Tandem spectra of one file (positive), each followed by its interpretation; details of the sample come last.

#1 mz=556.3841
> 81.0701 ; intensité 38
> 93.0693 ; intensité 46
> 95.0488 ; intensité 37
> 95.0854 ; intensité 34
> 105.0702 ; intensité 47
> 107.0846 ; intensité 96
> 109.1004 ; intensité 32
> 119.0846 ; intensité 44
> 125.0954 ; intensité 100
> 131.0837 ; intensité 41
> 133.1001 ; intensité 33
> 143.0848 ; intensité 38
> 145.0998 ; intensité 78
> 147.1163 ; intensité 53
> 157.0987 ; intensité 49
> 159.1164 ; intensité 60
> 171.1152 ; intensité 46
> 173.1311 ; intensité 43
Likely formula C30H50O8 ([M+NH4]+, ion C30H54NO8+). Likely class: Prenol lipids. Confidence 0.95. Observed at 2.6 min.

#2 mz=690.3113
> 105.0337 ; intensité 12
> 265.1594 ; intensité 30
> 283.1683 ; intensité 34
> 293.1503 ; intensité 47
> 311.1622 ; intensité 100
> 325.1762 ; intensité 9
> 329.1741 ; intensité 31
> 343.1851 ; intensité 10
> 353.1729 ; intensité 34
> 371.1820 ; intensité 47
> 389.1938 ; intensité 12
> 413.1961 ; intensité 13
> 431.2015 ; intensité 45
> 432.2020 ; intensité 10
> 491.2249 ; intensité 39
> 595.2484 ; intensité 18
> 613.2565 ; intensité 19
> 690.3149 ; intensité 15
The ion is C35H48NO13+. Confidence 1.00. Observed at 2.6 min.

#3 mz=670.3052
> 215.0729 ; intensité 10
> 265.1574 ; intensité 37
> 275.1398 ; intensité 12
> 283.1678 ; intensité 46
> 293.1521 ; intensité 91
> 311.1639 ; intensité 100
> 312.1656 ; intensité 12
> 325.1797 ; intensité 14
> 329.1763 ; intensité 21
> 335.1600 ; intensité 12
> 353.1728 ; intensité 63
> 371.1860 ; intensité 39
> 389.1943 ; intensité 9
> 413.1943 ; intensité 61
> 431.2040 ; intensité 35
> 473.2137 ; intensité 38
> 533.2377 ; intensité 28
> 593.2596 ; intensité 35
Likely formula C32H44O14 ([M+NH4]+, ion C32H48NO14+). Confidence 0.99. Observed at 2.6 min.

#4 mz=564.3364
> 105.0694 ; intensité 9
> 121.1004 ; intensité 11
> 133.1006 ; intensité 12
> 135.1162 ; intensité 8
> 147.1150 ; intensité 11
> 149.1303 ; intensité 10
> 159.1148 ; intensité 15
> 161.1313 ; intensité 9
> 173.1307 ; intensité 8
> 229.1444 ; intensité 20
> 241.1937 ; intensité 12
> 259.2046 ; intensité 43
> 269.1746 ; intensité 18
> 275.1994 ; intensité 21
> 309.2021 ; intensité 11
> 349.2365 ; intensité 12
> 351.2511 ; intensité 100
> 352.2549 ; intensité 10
Likely formula C27H46O11 ([M+NH4]+, ion C27H50NO11+). Confidence 0.98. Observed at 2.6 min.

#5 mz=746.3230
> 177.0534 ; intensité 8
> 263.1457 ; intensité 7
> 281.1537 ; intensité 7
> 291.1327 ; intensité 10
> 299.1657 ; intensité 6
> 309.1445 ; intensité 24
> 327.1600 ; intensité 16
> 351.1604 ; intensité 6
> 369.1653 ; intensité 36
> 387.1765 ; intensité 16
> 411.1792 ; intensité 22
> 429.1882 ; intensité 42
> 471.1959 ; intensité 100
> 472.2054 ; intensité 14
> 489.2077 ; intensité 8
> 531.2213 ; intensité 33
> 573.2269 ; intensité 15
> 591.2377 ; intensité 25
Peaks explained: 472.2054 C18H34NO13+, 429.1882 C24H29O7+, 387.1765 C29H23O+, 369.1653 C29H21+, 327.1600 C20H23O4+, 177.0534 C10H9O3+. The ion is C34H52NO17+. Confidence 0.92. Observed at 2.7 min.

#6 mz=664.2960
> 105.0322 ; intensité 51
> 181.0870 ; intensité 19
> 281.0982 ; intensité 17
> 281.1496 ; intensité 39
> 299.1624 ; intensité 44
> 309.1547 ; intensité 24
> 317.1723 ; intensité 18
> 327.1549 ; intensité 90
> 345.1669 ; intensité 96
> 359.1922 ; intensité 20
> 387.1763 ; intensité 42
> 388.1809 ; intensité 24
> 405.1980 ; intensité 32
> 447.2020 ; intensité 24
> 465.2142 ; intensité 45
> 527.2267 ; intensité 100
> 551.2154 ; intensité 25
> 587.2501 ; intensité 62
The ion is C33H46NO13+. Confidence 0.98. Observed at 2.7 min.

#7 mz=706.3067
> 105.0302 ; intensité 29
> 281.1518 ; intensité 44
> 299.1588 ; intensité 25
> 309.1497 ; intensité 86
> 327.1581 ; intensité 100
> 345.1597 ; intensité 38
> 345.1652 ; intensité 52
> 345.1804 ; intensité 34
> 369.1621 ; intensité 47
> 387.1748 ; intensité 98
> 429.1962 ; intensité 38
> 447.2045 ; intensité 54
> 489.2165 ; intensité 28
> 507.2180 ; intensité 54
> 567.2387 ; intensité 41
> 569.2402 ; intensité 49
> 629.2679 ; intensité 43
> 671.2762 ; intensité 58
Main product ions: 387.1748 C29H23O+, 327.1581 C20H23O4+. The ion is C35H48NO14+. Confidence 0.99. Observed at 2.7 min.

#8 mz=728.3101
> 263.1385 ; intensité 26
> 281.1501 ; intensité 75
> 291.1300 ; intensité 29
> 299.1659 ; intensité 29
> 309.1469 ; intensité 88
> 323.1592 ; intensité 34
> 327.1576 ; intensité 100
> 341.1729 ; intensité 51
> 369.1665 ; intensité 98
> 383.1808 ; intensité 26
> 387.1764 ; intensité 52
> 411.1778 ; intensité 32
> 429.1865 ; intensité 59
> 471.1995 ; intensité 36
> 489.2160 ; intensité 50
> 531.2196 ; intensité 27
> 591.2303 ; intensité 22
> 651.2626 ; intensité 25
The ion is C34H50NO16+. Confidence 0.99. Observed at 2.9 min.

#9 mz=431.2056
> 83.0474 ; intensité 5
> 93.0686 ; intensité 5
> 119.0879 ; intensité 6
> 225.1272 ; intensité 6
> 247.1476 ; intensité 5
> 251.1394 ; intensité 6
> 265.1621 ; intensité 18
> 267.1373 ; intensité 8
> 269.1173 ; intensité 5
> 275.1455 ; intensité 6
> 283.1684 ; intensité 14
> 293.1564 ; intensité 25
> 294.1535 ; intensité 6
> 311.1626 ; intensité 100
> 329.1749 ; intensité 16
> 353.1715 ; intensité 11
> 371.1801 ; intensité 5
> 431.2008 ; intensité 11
The ion is C24H31O7+. May be an in-source fragment. Confidence 0.92. Observed at 2.9 min.

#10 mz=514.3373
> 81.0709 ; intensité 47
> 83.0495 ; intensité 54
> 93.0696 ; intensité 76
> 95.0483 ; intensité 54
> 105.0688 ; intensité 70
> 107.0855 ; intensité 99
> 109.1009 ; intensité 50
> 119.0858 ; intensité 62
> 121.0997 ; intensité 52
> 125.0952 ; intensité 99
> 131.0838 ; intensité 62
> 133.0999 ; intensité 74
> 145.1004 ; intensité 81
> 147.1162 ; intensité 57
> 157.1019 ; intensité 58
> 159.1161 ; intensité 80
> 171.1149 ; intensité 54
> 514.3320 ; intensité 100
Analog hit: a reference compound | C=C1C(OC2OCC(O)C(O)C2O)CC2C(C)(C)C(O)CCC2(C)C1CCC(C)=CCO | [M+NH4]+ | delta +42.0106 | +C2H2O. Likely C27H44O8, observed as [M+NH4]+. The link is tentative. Observed at 3.1 min.

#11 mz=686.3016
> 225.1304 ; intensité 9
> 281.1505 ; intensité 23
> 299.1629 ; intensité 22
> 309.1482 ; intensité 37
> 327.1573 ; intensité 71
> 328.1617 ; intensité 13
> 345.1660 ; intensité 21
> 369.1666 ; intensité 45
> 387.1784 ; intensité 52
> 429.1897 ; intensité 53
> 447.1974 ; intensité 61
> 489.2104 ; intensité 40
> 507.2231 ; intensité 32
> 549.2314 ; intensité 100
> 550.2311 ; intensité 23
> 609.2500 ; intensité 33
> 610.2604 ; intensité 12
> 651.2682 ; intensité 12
Fragments: 549.2314 C28H37O11+, 489.2104 C26H33O9+, 429.1897 C24H29O7+, 387.1784 C22H27O6+, 369.1666 C29H21+, 327.1573 C20H23O4+. The ion is C32H48NO15+. Confidence 0.99. Observed at 3.1 min.

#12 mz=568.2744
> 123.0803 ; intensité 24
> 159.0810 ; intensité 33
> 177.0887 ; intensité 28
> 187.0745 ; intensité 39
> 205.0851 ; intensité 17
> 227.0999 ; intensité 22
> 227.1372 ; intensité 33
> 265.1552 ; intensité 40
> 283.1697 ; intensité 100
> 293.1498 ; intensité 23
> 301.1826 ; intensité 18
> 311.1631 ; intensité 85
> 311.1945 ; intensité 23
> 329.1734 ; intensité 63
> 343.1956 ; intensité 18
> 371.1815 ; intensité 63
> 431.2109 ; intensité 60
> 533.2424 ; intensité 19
The ion is C28H42NO11+. Confidence 0.99. Observed at 3.1 min.

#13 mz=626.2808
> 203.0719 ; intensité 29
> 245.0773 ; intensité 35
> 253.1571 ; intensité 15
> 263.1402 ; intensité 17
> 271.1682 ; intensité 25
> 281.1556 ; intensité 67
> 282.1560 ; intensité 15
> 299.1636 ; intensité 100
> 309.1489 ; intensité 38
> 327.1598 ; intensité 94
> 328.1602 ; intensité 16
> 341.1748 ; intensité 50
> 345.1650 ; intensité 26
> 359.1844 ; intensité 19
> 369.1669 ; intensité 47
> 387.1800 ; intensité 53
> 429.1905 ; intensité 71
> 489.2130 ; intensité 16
The ion is C30H44NO13+. Confidence 0.99. Observed at 3.2 min.

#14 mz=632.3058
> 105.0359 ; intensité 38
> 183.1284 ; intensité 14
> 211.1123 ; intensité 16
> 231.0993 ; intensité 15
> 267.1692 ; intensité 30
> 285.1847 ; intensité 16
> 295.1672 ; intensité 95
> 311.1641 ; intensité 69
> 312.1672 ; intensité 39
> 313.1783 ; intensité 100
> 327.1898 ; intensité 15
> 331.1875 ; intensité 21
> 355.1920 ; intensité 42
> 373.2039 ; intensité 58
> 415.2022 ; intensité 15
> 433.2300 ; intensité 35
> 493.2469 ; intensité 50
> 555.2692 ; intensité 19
The ion is C33H46NO11+. Confidence 0.99. Observed at 3.2 min.

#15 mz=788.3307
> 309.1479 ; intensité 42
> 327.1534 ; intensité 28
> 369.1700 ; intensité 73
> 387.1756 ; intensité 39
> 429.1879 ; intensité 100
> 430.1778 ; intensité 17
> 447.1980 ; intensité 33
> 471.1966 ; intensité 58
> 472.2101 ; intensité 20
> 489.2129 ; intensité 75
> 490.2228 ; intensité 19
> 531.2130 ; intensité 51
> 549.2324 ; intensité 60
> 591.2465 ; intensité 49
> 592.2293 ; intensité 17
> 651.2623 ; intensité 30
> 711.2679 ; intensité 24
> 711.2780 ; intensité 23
The ion is C36H54NO18+. Confidence 0.90. Observed at 3.4 min.

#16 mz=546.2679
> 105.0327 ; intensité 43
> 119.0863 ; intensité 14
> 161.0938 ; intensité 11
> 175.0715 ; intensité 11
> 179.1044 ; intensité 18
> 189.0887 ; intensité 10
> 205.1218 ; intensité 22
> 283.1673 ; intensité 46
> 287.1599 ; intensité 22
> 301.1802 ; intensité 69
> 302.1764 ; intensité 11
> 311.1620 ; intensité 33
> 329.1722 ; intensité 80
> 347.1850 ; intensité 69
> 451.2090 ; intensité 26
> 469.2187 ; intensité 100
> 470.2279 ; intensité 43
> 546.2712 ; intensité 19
Likely formula C29H36O9 ([M+NH4]+, ion C29H40NO9+). Confidence 0.97. Observed at 3.4 min.

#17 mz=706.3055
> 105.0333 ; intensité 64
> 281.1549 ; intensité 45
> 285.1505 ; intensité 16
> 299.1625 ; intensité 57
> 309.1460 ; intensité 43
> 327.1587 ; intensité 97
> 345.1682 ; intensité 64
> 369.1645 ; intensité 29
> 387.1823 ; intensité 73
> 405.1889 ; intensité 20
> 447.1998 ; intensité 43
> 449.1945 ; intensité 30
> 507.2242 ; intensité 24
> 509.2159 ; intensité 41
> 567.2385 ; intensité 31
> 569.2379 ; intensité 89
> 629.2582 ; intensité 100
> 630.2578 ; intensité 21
Formula only (level 4): ion C35H48NO14+; adduct uncertain. Observed at 3.5 min.

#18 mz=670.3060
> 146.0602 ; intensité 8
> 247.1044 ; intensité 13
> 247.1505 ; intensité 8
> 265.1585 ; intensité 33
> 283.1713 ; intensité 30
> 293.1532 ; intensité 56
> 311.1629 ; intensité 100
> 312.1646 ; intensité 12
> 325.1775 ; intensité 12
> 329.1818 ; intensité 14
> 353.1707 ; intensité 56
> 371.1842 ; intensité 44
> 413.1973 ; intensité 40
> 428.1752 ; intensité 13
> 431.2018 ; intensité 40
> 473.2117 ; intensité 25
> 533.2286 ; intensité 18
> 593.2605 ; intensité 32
The ion is C32H48NO14+. Confidence 1.00. Observed at 3.6 min.

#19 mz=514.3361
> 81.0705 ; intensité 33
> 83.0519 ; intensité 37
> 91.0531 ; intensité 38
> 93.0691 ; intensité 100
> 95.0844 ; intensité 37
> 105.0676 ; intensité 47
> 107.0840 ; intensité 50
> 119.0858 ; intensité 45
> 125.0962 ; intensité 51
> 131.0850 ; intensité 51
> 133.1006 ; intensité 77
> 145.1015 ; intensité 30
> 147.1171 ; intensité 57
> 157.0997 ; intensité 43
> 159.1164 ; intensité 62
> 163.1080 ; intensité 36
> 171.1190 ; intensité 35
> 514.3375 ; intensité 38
Fragments: 159.1164 C12H15+, 147.1171 C11H15+, 133.1006 C10H13+, 93.0691 C7H9+. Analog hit: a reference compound | C=C1C(OC2OCC(O)C(O)C2O)CC2C(C)(C)C(O)CCC2(C)C1CCC(C)=CCO | [M+NH4]+ | delta +42.0106 | +C2H2O. Likely C27H44O8, observed as [M+NH4]+. The formula is firmer than the structure. Observed at 3.6 min.

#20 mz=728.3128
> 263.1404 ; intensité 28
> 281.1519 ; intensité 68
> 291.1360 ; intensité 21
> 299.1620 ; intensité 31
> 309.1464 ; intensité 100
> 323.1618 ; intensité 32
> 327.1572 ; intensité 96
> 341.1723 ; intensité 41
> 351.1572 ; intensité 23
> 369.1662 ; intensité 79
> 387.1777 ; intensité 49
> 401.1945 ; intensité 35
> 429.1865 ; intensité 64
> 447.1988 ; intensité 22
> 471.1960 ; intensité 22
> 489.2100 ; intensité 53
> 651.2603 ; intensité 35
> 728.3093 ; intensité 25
The ion is C34H50NO16+. Confidence 0.99. Observed at 3.6 min.

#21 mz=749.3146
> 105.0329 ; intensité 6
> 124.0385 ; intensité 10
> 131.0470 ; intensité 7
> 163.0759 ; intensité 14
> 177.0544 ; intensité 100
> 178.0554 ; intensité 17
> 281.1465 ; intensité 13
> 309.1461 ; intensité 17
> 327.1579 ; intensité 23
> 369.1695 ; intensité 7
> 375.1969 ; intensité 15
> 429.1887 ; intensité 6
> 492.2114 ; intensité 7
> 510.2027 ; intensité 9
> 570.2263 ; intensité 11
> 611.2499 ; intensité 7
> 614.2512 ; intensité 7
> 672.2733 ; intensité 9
No annotation. Observed at 3.6 min.

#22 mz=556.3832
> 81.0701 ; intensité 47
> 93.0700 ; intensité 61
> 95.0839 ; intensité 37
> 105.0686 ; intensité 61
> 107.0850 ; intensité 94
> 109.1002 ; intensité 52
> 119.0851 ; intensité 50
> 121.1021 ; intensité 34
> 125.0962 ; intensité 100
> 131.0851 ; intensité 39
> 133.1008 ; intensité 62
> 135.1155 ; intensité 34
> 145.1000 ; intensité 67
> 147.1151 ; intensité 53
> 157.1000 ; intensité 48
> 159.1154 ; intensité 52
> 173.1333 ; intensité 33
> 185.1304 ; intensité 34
Likely formula C30H50O8 ([M+NH4]+, ion C30H54NO8+). Likely class: Prenol lipids. Confidence 0.96. Observed at 3.8 min.

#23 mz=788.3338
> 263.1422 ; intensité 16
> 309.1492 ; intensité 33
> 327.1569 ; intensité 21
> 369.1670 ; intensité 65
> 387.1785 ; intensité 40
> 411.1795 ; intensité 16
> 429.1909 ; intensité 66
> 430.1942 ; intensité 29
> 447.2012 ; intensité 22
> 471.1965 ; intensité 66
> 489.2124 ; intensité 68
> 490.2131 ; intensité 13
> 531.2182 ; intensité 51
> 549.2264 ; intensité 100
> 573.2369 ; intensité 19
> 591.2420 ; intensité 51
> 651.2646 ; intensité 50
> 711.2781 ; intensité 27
Fragments: 489.2124 C26H33O9+, 429.1909 C24H29O7+. The ion is C36H54NO18+. Confidence 0.99. Observed at 3.8 min.

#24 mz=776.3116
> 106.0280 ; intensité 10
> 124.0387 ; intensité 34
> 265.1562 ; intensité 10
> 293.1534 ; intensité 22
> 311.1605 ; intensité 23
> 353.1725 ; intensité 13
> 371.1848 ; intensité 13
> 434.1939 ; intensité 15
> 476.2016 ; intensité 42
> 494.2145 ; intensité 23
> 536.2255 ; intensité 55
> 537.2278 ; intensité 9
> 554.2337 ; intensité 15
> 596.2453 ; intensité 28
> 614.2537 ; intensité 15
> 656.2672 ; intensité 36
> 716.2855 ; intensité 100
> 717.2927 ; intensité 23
Peaks explained: 716.2855 C36H46NO14+, 536.2255 C30H34NO8+, 124.0387 C6H6NO2+. Likely formula C38H49NO16 ([M+H]+, ion C38H50NO16+). Confidence 0.93. Observed at 3.8 min.

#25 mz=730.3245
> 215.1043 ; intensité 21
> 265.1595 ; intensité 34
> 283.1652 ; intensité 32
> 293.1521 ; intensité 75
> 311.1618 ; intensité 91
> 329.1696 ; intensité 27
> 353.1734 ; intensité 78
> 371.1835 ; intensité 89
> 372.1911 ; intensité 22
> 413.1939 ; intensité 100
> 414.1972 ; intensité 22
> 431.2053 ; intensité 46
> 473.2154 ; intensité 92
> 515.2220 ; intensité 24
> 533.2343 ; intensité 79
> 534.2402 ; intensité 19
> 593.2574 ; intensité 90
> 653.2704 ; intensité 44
Fragment formulas: 473.2154 C26H33O8+, 413.1939 C24H29O6+. The ion is C34H52NO16+. Confidence 0.99. Observed at 3.8 min.

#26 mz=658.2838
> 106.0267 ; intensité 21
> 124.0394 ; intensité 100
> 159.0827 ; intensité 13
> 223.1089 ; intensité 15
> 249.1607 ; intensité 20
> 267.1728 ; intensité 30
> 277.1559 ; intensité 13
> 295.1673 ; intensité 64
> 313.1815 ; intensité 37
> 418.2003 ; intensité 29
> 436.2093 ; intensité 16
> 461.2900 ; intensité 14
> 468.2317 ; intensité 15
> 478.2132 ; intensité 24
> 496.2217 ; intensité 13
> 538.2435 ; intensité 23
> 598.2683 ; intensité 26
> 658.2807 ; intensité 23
Likely formula C34H43NO12 ([M+H]+, ion C34H44NO12+). Confidence 0.92. Observed at 3.9 min.

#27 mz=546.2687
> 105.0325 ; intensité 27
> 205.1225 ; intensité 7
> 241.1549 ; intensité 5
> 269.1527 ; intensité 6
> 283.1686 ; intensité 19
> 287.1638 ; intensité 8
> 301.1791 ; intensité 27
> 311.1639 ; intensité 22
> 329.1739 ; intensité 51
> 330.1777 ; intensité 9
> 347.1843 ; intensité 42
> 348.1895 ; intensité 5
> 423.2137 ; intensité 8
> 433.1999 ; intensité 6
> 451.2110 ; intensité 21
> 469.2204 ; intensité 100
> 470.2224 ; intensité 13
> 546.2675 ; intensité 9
Likely formula C29H36O9 ([M+NH4]+, ion C29H40NO9+). Confidence 0.99. Observed at 3.9 min.

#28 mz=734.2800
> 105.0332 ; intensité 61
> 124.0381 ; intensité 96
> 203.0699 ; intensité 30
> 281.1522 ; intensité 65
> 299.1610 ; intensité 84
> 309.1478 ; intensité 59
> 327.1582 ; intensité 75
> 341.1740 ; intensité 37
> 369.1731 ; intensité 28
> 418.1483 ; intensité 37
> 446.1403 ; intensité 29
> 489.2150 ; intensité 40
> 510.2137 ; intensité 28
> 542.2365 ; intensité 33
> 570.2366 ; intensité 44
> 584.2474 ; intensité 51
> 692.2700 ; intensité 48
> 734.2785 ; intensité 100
Fragment formulas: 327.1582 C20H23O4+, 124.0381 C6H6NO2+. Likely formula C39H43NO13 ([M+H]+, ion C39H44NO13+). Confidence 0.91. Observed at 4.0 min.

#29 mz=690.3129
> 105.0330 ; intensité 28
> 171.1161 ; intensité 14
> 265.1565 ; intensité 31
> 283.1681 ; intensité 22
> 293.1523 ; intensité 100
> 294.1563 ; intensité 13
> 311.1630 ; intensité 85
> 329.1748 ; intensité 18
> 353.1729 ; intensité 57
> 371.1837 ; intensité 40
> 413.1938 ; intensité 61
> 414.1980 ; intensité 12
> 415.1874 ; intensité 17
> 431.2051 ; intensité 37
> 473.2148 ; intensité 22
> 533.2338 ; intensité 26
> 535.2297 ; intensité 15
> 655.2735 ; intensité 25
Assigned ions: 311.1630 C20H23O3+, 293.1523 C20H21O2+. Likely formula C35H44O13 ([M+NH4]+, ion C35H48NO13+). Confidence 0.97. Observed at 4.0 min.

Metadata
Organism: Euphorbia cyparissias
Mass spectrometer: Maxis II q-TOF
Preparation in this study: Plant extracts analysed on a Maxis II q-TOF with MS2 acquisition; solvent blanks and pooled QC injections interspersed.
Project: Various plant parts
